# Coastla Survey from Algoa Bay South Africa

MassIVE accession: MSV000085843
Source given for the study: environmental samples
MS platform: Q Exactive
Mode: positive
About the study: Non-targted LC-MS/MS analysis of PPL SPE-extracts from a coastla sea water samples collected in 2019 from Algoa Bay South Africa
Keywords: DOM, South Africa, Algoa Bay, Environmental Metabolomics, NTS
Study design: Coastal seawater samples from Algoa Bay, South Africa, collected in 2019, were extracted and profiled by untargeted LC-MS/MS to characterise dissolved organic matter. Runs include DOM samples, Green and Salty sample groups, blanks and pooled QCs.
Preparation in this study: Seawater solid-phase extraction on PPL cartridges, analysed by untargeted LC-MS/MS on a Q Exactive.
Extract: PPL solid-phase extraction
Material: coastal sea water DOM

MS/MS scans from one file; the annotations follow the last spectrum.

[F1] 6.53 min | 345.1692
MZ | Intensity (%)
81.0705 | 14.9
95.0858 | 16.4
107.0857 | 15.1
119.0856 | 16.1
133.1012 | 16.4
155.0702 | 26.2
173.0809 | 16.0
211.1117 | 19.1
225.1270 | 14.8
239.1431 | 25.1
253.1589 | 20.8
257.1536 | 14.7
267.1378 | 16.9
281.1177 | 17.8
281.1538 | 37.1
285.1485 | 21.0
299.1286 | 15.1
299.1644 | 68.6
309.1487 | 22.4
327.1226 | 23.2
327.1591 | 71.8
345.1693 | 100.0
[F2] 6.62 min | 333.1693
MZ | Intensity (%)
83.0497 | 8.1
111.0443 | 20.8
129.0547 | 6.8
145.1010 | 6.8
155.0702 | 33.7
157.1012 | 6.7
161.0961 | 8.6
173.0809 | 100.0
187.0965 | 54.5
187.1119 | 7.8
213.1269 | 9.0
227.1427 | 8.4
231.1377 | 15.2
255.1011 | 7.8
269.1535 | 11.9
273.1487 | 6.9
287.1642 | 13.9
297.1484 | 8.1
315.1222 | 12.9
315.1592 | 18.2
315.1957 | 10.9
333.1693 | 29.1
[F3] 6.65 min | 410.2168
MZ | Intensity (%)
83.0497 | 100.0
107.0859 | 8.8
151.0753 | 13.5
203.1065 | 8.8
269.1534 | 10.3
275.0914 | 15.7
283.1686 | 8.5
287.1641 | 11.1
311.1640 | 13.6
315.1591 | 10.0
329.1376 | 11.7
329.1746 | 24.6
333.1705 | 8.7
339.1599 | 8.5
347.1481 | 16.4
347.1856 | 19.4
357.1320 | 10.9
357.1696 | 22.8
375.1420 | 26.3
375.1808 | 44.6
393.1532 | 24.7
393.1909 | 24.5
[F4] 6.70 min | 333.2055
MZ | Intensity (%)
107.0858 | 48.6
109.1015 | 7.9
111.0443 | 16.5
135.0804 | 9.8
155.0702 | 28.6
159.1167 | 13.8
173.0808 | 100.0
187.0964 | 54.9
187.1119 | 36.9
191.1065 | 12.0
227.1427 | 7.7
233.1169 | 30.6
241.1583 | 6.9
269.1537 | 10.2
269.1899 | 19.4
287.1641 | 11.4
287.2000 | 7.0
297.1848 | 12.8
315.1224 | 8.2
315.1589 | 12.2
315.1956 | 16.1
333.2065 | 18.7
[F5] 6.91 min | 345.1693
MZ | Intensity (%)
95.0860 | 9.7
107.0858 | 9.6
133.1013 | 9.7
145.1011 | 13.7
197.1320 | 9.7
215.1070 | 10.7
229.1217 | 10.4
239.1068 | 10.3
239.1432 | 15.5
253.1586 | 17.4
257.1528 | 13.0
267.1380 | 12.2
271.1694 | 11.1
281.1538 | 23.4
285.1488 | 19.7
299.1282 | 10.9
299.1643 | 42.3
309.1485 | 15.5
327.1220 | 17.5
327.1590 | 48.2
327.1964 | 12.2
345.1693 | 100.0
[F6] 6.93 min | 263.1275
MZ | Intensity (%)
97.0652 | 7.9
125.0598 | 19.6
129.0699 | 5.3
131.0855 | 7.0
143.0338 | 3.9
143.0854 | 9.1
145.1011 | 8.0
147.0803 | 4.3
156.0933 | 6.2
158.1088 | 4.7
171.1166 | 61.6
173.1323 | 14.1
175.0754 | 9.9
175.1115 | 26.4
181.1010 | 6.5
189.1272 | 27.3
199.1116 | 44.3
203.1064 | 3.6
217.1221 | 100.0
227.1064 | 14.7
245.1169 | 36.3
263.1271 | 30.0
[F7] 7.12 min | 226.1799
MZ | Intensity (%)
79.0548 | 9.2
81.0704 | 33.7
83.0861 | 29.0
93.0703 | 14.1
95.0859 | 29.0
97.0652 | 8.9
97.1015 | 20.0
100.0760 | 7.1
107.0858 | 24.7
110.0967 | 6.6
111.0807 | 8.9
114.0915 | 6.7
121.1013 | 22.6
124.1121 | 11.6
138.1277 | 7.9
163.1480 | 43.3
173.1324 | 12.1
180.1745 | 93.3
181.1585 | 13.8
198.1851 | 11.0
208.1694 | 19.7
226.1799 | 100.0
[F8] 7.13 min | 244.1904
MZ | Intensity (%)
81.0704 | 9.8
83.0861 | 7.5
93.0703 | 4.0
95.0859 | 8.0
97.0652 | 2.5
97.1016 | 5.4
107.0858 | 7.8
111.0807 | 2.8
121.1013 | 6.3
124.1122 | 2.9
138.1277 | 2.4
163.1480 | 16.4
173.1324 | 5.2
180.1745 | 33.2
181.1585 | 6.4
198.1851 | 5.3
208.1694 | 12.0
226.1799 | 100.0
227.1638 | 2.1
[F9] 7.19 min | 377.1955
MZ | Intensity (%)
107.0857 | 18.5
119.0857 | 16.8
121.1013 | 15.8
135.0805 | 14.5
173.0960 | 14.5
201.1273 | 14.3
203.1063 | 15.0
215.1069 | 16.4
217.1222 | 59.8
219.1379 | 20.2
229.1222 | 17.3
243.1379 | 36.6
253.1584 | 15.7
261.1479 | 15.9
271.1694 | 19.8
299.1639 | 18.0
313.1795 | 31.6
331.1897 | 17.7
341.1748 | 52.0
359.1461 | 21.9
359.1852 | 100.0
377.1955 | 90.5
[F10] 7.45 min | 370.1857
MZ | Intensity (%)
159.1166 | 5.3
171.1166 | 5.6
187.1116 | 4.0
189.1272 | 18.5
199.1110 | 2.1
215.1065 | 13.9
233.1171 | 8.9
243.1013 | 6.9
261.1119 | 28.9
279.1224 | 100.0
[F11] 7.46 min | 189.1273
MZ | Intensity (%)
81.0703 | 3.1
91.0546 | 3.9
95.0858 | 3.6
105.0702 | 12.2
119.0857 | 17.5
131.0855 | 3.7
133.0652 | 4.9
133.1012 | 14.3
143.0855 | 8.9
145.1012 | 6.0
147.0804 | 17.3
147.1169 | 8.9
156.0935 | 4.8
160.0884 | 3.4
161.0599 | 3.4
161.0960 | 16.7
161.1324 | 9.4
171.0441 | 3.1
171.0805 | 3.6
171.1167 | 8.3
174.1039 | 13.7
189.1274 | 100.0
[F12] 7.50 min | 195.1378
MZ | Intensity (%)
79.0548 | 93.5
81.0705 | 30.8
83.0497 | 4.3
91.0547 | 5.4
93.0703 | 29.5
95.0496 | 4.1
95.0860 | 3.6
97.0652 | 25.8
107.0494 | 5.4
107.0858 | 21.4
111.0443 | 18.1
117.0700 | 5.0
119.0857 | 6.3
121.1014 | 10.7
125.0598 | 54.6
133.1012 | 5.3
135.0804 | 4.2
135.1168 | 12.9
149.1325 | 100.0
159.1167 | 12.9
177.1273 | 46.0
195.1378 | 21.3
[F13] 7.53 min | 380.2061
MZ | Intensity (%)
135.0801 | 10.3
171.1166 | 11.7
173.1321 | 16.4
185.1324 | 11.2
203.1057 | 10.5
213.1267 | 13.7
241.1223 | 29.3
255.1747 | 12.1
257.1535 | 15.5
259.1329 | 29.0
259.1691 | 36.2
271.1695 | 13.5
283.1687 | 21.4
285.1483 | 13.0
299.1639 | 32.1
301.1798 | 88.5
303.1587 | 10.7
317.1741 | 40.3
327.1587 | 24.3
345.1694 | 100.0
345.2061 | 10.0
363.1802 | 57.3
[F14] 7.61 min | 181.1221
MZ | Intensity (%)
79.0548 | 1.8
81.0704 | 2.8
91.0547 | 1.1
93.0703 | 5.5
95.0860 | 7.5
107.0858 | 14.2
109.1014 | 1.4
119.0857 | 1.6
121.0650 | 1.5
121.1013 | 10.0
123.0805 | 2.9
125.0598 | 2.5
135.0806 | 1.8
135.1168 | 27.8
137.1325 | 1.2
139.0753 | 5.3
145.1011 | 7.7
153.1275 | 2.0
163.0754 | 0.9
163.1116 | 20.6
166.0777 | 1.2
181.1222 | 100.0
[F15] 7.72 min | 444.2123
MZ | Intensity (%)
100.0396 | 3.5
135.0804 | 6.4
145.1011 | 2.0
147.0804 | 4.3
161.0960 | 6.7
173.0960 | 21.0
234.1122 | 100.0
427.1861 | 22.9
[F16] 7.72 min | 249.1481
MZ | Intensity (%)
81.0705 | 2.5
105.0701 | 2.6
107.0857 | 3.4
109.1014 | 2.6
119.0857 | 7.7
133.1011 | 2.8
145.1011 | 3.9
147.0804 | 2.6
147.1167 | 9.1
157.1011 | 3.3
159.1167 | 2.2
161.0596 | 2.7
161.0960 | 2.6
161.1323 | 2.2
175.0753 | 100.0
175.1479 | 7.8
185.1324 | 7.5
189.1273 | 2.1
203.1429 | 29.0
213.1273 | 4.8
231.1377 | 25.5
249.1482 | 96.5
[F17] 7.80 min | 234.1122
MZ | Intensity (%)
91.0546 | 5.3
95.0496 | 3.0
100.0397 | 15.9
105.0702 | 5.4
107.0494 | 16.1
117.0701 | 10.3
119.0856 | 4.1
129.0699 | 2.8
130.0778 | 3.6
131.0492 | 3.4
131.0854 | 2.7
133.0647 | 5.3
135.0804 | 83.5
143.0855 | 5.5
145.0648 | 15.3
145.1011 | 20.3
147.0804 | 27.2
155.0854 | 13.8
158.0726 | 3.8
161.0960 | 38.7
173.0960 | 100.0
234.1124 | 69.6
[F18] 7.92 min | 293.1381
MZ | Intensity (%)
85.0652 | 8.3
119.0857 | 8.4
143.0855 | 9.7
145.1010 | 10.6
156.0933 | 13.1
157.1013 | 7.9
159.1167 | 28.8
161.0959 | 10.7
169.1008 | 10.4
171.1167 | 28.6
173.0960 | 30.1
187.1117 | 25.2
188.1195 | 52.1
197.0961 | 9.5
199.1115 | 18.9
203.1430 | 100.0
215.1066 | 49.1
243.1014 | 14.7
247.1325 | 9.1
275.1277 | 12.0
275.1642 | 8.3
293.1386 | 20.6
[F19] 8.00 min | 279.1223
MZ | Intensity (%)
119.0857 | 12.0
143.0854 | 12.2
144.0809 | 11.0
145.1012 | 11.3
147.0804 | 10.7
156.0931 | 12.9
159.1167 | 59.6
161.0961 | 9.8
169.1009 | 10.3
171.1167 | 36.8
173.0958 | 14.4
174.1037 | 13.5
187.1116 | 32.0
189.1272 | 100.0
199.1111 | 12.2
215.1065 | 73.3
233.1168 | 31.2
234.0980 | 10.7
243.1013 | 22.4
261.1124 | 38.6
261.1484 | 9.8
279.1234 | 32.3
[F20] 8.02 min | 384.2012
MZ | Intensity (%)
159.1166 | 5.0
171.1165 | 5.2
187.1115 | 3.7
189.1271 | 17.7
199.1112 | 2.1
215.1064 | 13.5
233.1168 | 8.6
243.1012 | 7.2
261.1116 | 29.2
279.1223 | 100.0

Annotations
F1 (345.1692): Composition C20H25O5+; not identified further.
Fragment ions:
- 81.0705: C6H9+
- 95.0858: C7H11+
- 107.0857: C8H11+
- 119.0856: C9H11+
- 133.1012: C10H13+
- 155.0702: C8H11O3+
- 173.0809: C8H13O4+
- 211.1117: C15H15O+
- 225.1270: C16H17O+
- 239.1431: C17H19O+
- 253.1589: C18H21O+
- 257.1536: C17H21O2+
- 267.1378: C18H19O2+
- 281.1177: C18H17O3+
- 281.1538: C19H21O2+
- 285.1485: C18H21O3+
- 299.1286: C18H19O4+
- 299.1644: C19H23O3+
- 309.1487: C20H21O3+
- 327.1591: C20H23O4+
- 345.1693: C20H25O5+ (precursor)
F2 (333.1693): Composition C19H25O5+; not identified further.
Fragment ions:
- 83.0497: C5H7O+
- 111.0443: C6H7O2+
- 129.0547: C6H9O3+
- 145.1010: C11H13+
- 155.0702: C8H11O3+
- 157.1012: C12H13+
- 161.0961: C11H13O+
- 173.0809: C8H13O4+
- 187.0965: C9H15O4+
- 187.1119: C13H15O+
- 213.1269: C15H17O+
- 227.1427: C16H19O+
- 231.1377: C15H19O2+
- 255.1011: C16H15O3+
- 269.1535: C18H21O2+
- 273.1487: C17H21O3+
- 287.1642: C18H23O3+
- 297.1484: C19H21O3+
- 315.1592: C19H23O4+
- 333.1693: C19H25O5+ (precursor)
F3 (410.2168): Ion C21H32NO7+, likely [M+NH4]+ of C21H28O7; structure open.
Fragment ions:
- 83.0497: C5H7O+
- 107.0859: C8H11+
- 151.0753: C9H11O2+
- 203.1065: C13H15O2+
- 269.1534: C18H21O2+
- 287.1641: C18H23O3+
- 311.1640: C20H23O3+
- 315.1591: C19H23O4+
- 329.1746: C20H25O4+
- 333.1705: C19H25O5+
- 339.1599: C21H23O4+
- 347.1856: C20H27O5+
- 357.1696: C21H25O5+
- 375.1808: C21H27O6+
- 393.1909: C21H29O7+
F4 (333.2055): Composition C20H29O4+; not identified further.
Fragment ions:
- 107.0858: C8H11+
- 109.1015: C8H13+
- 111.0443: C6H7O2+
- 135.0804: C9H11O+
- 155.0702: C8H11O3+
- 159.1167: C12H15+
- 173.0808: C8H13O4+
- 187.0964: C9H15O4+
- 187.1119: C13H15O+
- 191.1065: C12H15O2+
- 227.1427: C16H19O+
- 233.1169: C14H17O3+
- 241.1583: C17H21O+
- 269.1537: C18H21O2+
- 269.1899: C19H25O+
- 287.1641: C18H23O3+
- 297.1848: C20H25O2+
- 315.1956: C20H27O3+
- 333.2065: C20H29O4+ (precursor)
F5 (345.1693): Composition C20H25O5+; not identified further.
Fragment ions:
- 95.0860: C7H11+
- 107.0858: C8H11+
- 133.1013: C10H13+
- 145.1011: C11H13+
- 197.1320: C15H17+
- 215.1070: C14H15O2+
- 229.1217: C15H17O2+
- 239.1068: C16H15O2+
- 239.1432: C17H19O+
- 253.1586: C18H21O+
- 267.1380: C18H19O2+
- 271.1694: C18H23O2+
- 281.1538: C19H21O2+
- 285.1488: C18H21O3+
- 299.1282: C18H19O4+
- 299.1643: C19H23O3+
- 309.1485: C20H21O3+
- 327.1590: C20H23O4+
- 345.1693: C20H25O5+ (precursor)
F6 (263.1275): Composition C15H19O4+; not identified further. Likely class: Prenol lipids.
Fragment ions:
- 97.0652: C6H9O+
- 125.0598: C7H9O2+
- 129.0699: C10H9+
- 131.0855: C10H11+
- 143.0854: C11H11+
- 145.1011: C11H13+
- 147.0803: C10H11O+
- 171.1166: C13H15+
- 173.1323: C13H17+
- 175.0754: C11H11O2+
- 175.1115: C12H15O+
- 181.1010: C14H13+
- 189.1272: C13H17O+
- 199.1116: C14H15O+
- 217.1221: C14H17O2+
- 227.1064: C15H15O2+
- 245.1169: C15H17O3+
- 263.1271: C15H19O4+ (precursor)
F7 (226.1799): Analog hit: Brassylic acid | O=C(O)CCCCCCCCCCCC(=O)O | [M+H-H2O]+ | delta -0.9840 | +HN -O. 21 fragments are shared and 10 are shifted. That gives C13H24NO2+. Likely change: O replaced by NH (such as acid to amide). The scaffold is a hypothesis. May be an in-source fragment of F8.
Fragment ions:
- 79.0548: C6H7+
- 81.0704: C6H9+
- 83.0861: C6H11+
- 93.0703: C7H9+
- 95.0859: C7H11+
- 97.0652: C6H9O+
- 97.1015: C7H13+
- 100.0760: C5H10NO+
- 107.0858: C8H11+
- 110.0967: C7H12N+
- 111.0807: C7H11O+
- 114.0915: C6H12NO+
- 121.1013: C9H13+
- 124.1121: C8H14N+
- 138.1277: C9H16N+
- 163.1480: C12H19+
- 173.1324: C13H17+
- 180.1745: C12H22N+
- 181.1585: C12H21O+
- 208.1694: C13H22NO+
- 226.1799: C13H24NO2+ (precursor)
F8 (244.1904): Ion C13H26NO3+, likely [M+H]+ of C13H25NO3; structure open. Likely class: Fatty Acyls.
Structure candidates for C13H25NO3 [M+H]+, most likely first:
- 13-amino-13-oxotridecanoic acid, NC(=O)CCCCCCCCCCCC(=O)O (in silico) 0.21
- something else 0.79
Fragment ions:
- 81.0704: C6H9+
- 83.0861: C6H11+
- 95.0859: C7H11+
- 97.1016: C7H13+
- 107.0858: C8H11+
- 121.1013: C9H13+
- 163.1480: C12H19+
- 173.1324: C13H17+
- 180.1745: C12H22N+
- 181.1585: C12H21O+
- 198.1851: C12H24NO+
- 208.1694: C13H22NO+
- 226.1799: C13H24NO2+
F9 (377.1955): Ion C21H29O6+, likely [M+H]+ of C21H28O6; structure open.
Fragment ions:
- 107.0857: C8H11+
- 119.0857: C9H11+
- 121.1013: C9H13+
- 135.0805: C9H11O+
- 173.0960: C12H13O+
- 201.1273: C14H17O+
- 203.1063: C13H15O2+
- 215.1069: C14H15O2+
- 217.1222: C14H17O2+
- 219.1379: C14H19O2+
- 229.1222: C15H17O2+
- 243.1379: C16H19O2+
- 253.1584: C18H21O+
- 271.1694: C18H23O2+
- 299.1639: C19H23O3+
- 313.1795: C20H25O3+
- 341.1748: C21H25O4+
- 359.1852: C21H27O5+
- 377.1955: C21H29O6+ (precursor)
F10 (370.1857): Ion C18H28NO7+, likely [M+NH4]+ of C18H24O7; structure open.
Fragment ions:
- 159.1166: C12H15+
- 171.1166: C13H15+
- 187.1116: C13H15O+
- 189.1272: C13H17O+
- 233.1171: C14H17O3+
- 243.1013: C15H15O3+
- 261.1119: C15H17O4+
- 279.1224: C15H19O5+
F11 (189.1273): Composition C13H17O+; not identified further.
Fragment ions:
- 81.0703: C6H9+
- 91.0546: C7H7+
- 95.0858: C7H11+
- 105.0702: C8H9+
- 119.0857: C9H11+
- 131.0855: C10H11+
- 133.0652: C9H9O+
- 133.1012: C10H13+
- 143.0855: C11H11+
- 145.1012: C11H13+
- 147.0804: C10H11O+
- 147.1169: C11H15+
- 156.0935: C12H12+•
- 160.0884: C11H12O+•
- 161.0960: C11H13O+
- 161.1324: C12H17+
- 171.1167: C13H15+
- 174.1039: C12H14O+•
- 189.1274: C13H17O+ (precursor)
F12 (195.1378): Ion C12H19O2+, likely [M+H]+ of C12H18O2; structure open.
Fragment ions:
- 79.0548: C6H7+
- 81.0705: C6H9+
- 83.0497: C5H7O+
- 91.0547: C7H7+
- 93.0703: C7H9+
- 95.0496: C6H7O+
- 97.0652: C6H9O+
- 107.0494: C7H7O+
- 107.0858: C8H11+
- 111.0443: C6H7O2+
- 117.0700: C9H9+
- 119.0857: C9H11+
- 121.1014: C9H13+
- 125.0598: C7H9O2+
- 133.1012: C10H13+
- 135.0804: C9H11O+
- 135.1168: C10H15+
- 149.1325: C11H17+
- 159.1167: C12H15+
- 177.1273: C12H17O+
- 195.1378: C12H19O2+ (precursor)
F13 (380.2061): Ion C20H30NO6+, likely [M+NH4]+ of C20H26O6; structure open.
Fragment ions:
- 135.0801: C9H11O+
- 171.1166: C13H15+
- 173.1321: C13H17+
- 185.1324: C14H17+
- 255.1747: C18H23O+
- 257.1535: C17H21O2+
- 259.1329: C16H19O3+
- 259.1691: C17H23O2+
- 271.1695: C18H23O2+
- 285.1483: C18H21O3+
- 299.1639: C19H23O3+
- 301.1798: C19H25O3+
- 303.1587: C18H23O4+
- 327.1587: C20H23O4+
- 345.1694: C20H25O5+
- 363.1802: C20H27O6+
F14 (181.1221): [M+H]+, C11H16O2, CC1(C)CCCC2(C)OC(=O)C=C12, Dihydroactinidiolide [level 2].
Fragment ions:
- 79.0548: C6H7+
- 81.0704: C6H9+
- 91.0547: C7H7+
- 93.0703: C7H9+
- 95.0860: C7H11+
- 107.0858: C8H11+
- 109.1014: C8H13+
- 119.0857: C9H11+
- 121.0650: C8H9O+
- 121.1013: C9H13+
- 123.0805: C8H11O+
- 125.0598: C7H9O2+
- 135.1168: C10H15+
- 137.1325: C10H17+
- 139.0753: C8H11O2+
- 145.1011: C11H13+
- 153.1275: C10H17O+
- 163.1116: C11H15O+
- 181.1222: C11H17O2+ (precursor)
F15 (444.2123): Composition C23H30N3O6+; not identified further.
Fragment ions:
- 135.0804: C9H11O+
- 147.0804: C10H11O+
- 161.0960: C11H13O+
- 173.0960: C12H13O+
- 234.1122: C13H16NO3+
- 427.1861: C23H27N2O6+
F16 (249.1481): Ion C15H21O3+, likely [M+H]+ of C15H20O3; structure open.
Fragment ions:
- 119.0857: C9H11+
- 147.1167: C11H15+
- 175.0753: C11H11O2+
- 175.1479: C13H19+
- 185.1324: C14H17+
- 203.1429: C14H19O+
- 213.1273: C15H17O+
- 231.1377: C15H19O2+
- 249.1482: C15H21O3+ (precursor)
F17 (234.1122): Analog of Metaxalone (Cc1cc(C)cc(OCC2CNC(=O)O2)c1); mass difference +12.0000, +C. (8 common, 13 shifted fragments) Formula C13H15NO3, [M+H]+. The formula is firmer than the structure.
Fragment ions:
- 91.0546: C7H7+
- 95.0496: C6H7O+
- 100.0397: C4H6NO2+
- 105.0702: C8H9+
- 107.0494: C7H7O+
- 117.0701: C9H9+
- 119.0856: C9H11+
- 129.0699: C10H9+
- 131.0492: C9H7O+
- 131.0854: C10H11+
- 135.0804: C9H11O+
- 143.0855: C11H11+
- 145.0648: C10H9O+
- 145.1011: C11H13+
- 147.0804: C10H11O+
- 155.0854: C12H11+
- 161.0960: C11H13O+
- 173.0960: C12H13O+
- 234.1124: C13H16NO3+ (precursor)
F18 (293.1381): Composition C16H21O5+; not identified further.
Fragment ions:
- 85.0652: C5H9O+
- 119.0857: C9H11+
- 143.0855: C11H11+
- 145.1010: C11H13+
- 156.0933: C12H12+•
- 157.1013: C12H13+
- 159.1167: C12H15+
- 161.0959: C11H13O+
- 169.1008: C13H13+
- 171.1167: C13H15+
- 173.0960: C12H13O+
- 187.1117: C13H15O+
- 188.1195: C13H16O+•
- 197.0961: C14H13O+
- 199.1115: C14H15O+
- 203.1430: C14H19O+
- 215.1066: C14H15O2+
- 243.1014: C15H15O3+
- 247.1325: C15H19O3+
- 275.1277: C16H19O4+
- 293.1386: C16H21O5+ (precursor)
F19 (279.1223): Level 3: related to the [M+H]+ ion of a known compound, CC1C(=O)OC2C1CCC1(C)C(=O)C(=O)C(O)C(C)C21, with -H2 (-2.0157 Da). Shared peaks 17, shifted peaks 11. Likely C15H18O5, observed as [M+H]+. The link is tentative. Co-elutes with F20, which gives this ion as a fragment: possibly formed in the source.
Fragment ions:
- 119.0857: C9H11+
- 143.0854: C11H11+
- 145.1012: C11H13+
- 147.0804: C10H11O+
- 156.0931: C12H12+•
- 159.1167: C12H15+
- 161.0961: C11H13O+
- 169.1009: C13H13+
- 171.1167: C13H15+
- 173.0958: C12H13O+
- 174.1037: C12H14O+•
- 187.1116: C13H15O+
- 189.1272: C13H17O+
- 199.1111: C14H15O+
- 215.1065: C14H15O2+
- 233.1168: C14H17O3+
- 243.1013: C15H15O3+
- 261.1124: C15H17O4+
- 279.1234: C15H19O5+ (precursor)
F20 (384.2012): Ion C19H30NO7+, likely [M+NH4]+ of C19H26O7; structure open.
Fragment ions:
- 159.1166: C12H15+
- 171.1165: C13H15+
- 189.1271: C13H17O+
- 233.1168: C14H17O3+
- 279.1223: C15H19O5+
